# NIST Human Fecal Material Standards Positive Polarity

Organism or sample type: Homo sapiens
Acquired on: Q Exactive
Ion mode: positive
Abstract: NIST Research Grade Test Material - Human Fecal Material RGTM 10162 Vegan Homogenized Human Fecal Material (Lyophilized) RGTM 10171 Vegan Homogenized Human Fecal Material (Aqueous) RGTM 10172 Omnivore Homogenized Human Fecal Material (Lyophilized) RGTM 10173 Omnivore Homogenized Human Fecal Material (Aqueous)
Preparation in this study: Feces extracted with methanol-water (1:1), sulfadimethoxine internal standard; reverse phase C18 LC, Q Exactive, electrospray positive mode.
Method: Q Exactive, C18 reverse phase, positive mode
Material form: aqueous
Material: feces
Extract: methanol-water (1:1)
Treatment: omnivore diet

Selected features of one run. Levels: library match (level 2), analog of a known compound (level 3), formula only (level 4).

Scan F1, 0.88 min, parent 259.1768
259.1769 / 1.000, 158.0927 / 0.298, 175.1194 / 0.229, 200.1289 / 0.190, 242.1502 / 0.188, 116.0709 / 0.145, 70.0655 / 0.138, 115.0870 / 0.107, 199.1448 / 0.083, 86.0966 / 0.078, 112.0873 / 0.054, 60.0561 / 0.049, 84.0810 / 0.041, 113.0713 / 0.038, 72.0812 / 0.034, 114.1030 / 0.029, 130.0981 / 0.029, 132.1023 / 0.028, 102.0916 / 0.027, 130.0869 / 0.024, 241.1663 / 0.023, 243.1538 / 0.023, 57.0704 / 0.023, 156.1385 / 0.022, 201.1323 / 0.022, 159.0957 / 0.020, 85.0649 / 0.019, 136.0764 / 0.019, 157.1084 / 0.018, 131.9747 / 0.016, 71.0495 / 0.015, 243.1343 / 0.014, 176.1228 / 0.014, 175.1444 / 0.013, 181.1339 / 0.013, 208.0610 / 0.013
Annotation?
Arg-C5:0, C11H22N4O3, [M+H]+, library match (level 2). SMILES CCCCC(=O)NC(CCCNC(=N)N)C(=O)O Stereochemistry is not determined.

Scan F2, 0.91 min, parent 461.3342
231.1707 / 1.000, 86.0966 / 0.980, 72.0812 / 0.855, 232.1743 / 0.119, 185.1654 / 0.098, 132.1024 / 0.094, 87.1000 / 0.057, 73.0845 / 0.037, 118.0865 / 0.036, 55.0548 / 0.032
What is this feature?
Composition C22H45N4O6+; not identified further. Likely class: Carboxylic acids and derivatives.

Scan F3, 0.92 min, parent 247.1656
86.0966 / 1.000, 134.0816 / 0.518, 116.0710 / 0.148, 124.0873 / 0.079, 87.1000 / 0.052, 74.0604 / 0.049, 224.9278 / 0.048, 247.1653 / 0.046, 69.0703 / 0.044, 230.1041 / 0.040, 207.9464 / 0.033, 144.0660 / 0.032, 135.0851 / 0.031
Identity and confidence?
Ion C11H23N2O4+, likely [M+H]+ of C11H22N2O4; structure open.

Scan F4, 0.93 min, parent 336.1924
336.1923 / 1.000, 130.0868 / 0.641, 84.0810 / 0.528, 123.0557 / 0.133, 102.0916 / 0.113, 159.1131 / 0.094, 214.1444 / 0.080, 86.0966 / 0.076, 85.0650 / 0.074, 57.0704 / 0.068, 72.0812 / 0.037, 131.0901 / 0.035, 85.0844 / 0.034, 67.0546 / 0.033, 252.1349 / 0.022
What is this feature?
Ion C17H26N3O4+, likely [M+H]+ of C17H25N3O4; structure open.

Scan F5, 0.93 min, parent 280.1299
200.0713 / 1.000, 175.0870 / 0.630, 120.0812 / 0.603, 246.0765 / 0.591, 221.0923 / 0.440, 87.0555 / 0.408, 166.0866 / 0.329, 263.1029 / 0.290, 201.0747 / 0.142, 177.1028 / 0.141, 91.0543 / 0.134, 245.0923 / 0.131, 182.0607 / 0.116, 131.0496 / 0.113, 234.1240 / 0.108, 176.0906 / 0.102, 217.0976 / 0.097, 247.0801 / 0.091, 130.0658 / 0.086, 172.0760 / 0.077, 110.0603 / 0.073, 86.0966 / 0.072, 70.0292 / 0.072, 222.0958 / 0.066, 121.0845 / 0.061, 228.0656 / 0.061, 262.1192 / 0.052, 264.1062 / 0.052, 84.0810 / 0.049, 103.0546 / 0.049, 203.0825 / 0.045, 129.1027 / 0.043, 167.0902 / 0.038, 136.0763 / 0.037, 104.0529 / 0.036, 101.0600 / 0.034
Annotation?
Putatively asparaginyl-phenylalanine (C13H17N3O4, [M+H]+): NC(=O)CC(N)C(=O)NC(Cc1ccccc1)C(=O)O

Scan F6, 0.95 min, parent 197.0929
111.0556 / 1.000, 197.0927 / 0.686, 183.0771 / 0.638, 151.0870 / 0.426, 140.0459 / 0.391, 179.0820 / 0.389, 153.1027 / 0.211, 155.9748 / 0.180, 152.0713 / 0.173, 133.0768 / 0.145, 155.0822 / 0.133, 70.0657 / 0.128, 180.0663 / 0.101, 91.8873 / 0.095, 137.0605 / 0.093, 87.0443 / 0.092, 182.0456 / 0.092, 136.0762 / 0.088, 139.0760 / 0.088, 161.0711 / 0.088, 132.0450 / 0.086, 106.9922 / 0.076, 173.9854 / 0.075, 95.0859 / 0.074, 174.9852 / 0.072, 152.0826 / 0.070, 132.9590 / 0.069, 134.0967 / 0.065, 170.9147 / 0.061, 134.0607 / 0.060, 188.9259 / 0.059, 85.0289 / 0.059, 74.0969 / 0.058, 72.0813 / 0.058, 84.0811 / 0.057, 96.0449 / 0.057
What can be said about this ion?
Best ion formula, uncertain: C9H13N2O3+.

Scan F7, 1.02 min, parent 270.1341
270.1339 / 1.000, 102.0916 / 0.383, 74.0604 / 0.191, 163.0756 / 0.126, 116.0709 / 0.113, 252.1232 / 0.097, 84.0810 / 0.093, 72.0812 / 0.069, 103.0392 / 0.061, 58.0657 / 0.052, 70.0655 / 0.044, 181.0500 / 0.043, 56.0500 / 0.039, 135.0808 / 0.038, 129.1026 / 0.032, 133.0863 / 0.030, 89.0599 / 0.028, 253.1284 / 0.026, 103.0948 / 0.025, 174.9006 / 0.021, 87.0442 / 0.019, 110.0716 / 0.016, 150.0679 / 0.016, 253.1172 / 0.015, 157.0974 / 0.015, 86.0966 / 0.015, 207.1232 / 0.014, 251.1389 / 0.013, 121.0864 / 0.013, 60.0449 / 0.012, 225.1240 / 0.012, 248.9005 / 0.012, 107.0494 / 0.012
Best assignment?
Ion C13H20NO5+, likely [M+H]+ of C13H19NO5; structure open.

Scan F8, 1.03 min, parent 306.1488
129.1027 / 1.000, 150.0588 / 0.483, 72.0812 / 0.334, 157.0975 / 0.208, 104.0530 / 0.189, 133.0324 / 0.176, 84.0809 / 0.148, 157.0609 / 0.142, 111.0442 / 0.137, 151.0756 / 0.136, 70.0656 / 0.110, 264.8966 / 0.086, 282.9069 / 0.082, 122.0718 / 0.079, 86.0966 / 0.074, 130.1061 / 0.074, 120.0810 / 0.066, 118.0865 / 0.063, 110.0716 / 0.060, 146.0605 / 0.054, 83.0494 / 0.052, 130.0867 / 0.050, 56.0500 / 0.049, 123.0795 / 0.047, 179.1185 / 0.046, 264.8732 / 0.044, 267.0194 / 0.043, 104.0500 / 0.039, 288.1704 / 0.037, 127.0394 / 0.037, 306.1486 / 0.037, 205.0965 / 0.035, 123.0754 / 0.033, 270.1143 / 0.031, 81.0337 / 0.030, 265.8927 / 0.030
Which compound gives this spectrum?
Ion C12H24N3O4S+, likely [M+H]+ of C12H23N3O4S; structure open.
Candidates for C12H23N3O4S [M+H]+, with the chance of each: Gly-Val-Met, CSCCC(NC(=O)C(NC(=O)CN)C(C)C)C(=O)O (20%); not listed (80%)

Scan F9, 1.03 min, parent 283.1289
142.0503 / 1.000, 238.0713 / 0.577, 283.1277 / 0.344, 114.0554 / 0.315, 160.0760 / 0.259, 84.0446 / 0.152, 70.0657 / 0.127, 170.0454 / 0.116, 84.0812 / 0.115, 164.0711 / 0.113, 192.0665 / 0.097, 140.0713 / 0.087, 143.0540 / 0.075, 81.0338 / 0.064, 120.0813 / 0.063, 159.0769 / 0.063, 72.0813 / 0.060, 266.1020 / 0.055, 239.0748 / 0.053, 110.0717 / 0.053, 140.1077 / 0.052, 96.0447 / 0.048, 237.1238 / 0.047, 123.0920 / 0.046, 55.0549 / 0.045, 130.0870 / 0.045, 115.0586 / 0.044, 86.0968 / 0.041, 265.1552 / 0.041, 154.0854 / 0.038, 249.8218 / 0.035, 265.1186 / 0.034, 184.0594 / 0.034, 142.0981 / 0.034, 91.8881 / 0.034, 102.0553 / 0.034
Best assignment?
Composition C13H19N2O5+; not identified further.

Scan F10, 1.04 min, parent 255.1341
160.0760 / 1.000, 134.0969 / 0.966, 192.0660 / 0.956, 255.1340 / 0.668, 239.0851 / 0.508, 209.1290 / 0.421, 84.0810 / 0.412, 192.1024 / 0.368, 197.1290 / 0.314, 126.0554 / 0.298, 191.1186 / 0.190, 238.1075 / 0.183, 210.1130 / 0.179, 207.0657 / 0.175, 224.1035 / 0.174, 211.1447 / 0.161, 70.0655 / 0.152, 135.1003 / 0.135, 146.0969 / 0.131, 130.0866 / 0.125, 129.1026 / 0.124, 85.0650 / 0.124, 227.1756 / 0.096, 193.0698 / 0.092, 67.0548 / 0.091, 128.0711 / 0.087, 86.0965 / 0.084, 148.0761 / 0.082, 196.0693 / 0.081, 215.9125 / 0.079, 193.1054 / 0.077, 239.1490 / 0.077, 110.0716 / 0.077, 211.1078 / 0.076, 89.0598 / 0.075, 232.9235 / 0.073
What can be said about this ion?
Best ion formula, uncertain: C12H19N2O4+.

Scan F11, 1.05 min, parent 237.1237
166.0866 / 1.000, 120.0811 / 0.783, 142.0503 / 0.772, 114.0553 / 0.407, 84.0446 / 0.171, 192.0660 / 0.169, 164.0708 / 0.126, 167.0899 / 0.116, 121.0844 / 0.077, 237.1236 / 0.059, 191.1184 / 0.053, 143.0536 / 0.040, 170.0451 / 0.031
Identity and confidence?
C12H16N2O3, [M+H]+: Ala-phe or an isomer (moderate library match). C(=O)(NC(Cc1ccccc1)C(=O)O)C(C)N

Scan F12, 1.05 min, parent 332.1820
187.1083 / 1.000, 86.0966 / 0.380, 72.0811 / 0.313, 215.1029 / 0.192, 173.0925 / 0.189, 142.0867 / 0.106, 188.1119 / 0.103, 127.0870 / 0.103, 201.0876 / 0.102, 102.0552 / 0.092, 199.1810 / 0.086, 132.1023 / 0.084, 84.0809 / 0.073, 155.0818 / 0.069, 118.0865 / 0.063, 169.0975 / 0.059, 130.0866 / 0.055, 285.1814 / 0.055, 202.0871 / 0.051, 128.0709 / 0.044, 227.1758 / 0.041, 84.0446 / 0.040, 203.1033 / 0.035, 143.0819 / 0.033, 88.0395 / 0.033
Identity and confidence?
Ion C14H26N3O6+, likely [M+H]+ of C14H25N3O6; structure open.
Candidates for C14H25N3O6 [M+H]+, with the chance of each: Asp-Val-Val, CC(C)C(NC(=O)C(NC(=O)C(N)CC(=O)O)C(C)C)C(=O)O (15%); not listed (85%)

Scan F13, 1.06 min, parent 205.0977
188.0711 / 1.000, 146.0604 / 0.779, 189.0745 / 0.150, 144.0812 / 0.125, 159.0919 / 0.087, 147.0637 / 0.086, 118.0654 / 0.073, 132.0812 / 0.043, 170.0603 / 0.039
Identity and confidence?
Level 2: Tryptophan | C11H12N2O2 | [M+H]+ | c1[nH]c2ccccc2c1CC(N)C(=O)O Alternative with the same formula: O=C(O)CNCc1c[nH]c2ccccc12.

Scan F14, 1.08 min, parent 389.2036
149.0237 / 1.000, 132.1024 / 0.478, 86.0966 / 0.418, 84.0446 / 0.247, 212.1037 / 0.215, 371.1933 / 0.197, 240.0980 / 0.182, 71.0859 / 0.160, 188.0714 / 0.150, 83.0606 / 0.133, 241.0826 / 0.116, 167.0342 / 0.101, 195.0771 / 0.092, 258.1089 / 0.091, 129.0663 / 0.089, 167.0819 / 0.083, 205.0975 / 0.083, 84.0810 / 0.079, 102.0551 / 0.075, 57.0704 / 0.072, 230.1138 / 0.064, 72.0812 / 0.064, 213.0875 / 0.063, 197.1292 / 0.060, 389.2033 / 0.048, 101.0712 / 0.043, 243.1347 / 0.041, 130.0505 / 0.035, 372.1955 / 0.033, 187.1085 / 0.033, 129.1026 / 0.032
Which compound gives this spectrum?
Ion C16H29N4O7+, likely [M+H]+ of C16H28N4O7; structure open.
Candidates for C16H28N4O7 [M+H]+, with the chance of each: Glu-Gln-Leu, CC(C)CC(NC(=O)C(CCC(N)=O)NC(=O)C(N)CCC(=O)O)C(=O)O (18%); Gln-Glu-Leu, CC(C)CC(NC(=O)C(CCC(=O)O)NC(=O)C(N)CCC(N)=O)C(=O)O (6%); Glu-Gln-Ile, CCC(C)C(NC(=O)C(CCC(N)=O)NC(=O)C(N)CCC(=O)O)C(=O)O (4%); not listed (72%)

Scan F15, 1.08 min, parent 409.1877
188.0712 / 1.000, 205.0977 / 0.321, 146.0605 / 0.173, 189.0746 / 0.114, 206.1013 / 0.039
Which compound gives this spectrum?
Composition C22H25N4O4+; not identified further.
Candidates for C11H12N2O2 [2M+H]+, with the chance of each: Tryptophan, NC(Cc1c[nH]c2ccccc12)C(=O)O (30%); not listed (70%)

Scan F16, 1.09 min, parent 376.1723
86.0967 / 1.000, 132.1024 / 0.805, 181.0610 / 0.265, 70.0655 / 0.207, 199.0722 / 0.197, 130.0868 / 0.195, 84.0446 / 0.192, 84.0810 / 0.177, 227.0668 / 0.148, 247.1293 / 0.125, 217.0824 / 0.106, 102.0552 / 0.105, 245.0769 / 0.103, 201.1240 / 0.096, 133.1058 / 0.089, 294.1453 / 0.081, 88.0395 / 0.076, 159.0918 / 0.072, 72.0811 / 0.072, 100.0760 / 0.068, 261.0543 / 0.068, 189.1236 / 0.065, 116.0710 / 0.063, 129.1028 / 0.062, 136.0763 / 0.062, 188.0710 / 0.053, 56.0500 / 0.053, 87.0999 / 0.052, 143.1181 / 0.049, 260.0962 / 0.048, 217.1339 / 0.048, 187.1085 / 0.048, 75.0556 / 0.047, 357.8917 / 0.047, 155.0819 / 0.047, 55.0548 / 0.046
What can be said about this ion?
Ion C15H26N3O8+, likely [M+H]+ of C15H25N3O8; structure open. Likely class: Polypeptides.
Candidates for C15H25N3O8 [M+H]+, with the chance of each: Glu-Asp-Ile, CCC(C)C(NC(=O)C(CC(=O)O)NC(=O)C(N)CCC(=O)O)C(=O)O (6%); Glu-Asp-Leu, CC(C)CC(NC(=O)C(CC(=O)O)NC(=O)C(N)CCC(=O)O)C(=O)O (4%); not listed (90%)

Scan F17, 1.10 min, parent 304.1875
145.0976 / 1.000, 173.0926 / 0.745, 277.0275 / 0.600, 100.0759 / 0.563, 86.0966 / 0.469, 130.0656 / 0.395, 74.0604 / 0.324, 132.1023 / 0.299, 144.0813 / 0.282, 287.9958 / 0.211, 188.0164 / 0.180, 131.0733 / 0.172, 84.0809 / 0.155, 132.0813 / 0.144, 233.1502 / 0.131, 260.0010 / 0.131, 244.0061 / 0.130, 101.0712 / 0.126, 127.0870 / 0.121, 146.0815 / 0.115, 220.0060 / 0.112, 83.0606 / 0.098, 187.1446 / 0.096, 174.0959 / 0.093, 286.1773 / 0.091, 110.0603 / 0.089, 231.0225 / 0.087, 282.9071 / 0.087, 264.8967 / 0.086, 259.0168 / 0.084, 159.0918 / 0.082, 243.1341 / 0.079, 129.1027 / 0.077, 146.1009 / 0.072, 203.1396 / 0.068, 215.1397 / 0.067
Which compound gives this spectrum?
Ion C13H26N3O5+, likely [M+H]+ of C13H25N3O5; structure open.
Candidates for C13H25N3O5 [M+H]+, with the chance of each: Ala-Thr-Leu, CC(C)CC(NC(=O)C(NC(=O)C(C)N)C(C)O)C(=O)O (8%); Ala-Thr-Ile, CCC(C)C(NC(=O)C(NC(=O)C(C)N)C(C)O)C(=O)O (5%); not listed (87%)

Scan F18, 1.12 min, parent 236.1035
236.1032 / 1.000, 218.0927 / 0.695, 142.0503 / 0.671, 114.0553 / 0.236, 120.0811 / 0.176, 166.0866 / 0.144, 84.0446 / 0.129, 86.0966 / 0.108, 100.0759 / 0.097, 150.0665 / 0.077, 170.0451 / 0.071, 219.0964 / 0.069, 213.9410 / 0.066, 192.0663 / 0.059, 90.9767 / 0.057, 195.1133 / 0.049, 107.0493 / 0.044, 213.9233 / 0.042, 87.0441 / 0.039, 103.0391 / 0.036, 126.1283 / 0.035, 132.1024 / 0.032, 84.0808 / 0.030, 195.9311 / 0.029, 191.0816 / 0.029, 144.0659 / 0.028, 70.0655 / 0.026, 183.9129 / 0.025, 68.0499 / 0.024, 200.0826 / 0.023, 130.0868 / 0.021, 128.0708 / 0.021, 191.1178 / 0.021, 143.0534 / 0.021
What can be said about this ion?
Ion C11H14N3O3+, likely [M+H]+ of C11H13N3O3; structure open.
Candidates for C11H13N3O3 [M+H]+, with the chance of each: 4-[(2-oxo-1,3-dihydrobenzimidazol-5-yl)amino]butanoic acid, O=C(O)CCCNc1ccc2[nH]c(=O)[nH]c2c1 (17%); not listed (83%)
